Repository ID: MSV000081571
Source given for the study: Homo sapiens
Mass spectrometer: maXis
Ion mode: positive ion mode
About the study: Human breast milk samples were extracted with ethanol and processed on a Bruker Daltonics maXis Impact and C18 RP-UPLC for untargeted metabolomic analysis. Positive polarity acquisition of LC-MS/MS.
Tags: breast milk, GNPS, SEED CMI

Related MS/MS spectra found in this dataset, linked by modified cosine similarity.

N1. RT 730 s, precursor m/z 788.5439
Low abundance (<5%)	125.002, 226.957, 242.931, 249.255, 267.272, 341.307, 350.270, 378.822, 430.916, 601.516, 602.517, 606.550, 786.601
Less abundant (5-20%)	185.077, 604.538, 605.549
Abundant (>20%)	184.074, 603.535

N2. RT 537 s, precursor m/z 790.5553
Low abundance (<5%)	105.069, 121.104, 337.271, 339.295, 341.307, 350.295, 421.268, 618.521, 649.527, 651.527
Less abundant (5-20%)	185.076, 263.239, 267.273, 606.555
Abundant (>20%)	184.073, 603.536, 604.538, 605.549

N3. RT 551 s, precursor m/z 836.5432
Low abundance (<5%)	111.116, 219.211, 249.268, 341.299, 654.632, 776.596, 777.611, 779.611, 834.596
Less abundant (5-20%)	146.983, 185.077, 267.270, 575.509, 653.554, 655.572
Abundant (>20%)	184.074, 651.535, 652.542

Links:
N1 to N2: +2.011, +H2
N1 to N3: +47.999, +C4

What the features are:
N1: Likely formula C42H78NO10P ([M+H]+, ion C42H79NO10P+).
N2: phosphatidylserine; PS 36:1; C42H80NO10P; [M+H]+. Sum composition; the individual chains are not resolved.
N3: Likely formula C46H78NO10P ([M+H]+, ion C46H79NO10P+). Class: Glycerophospholipids.
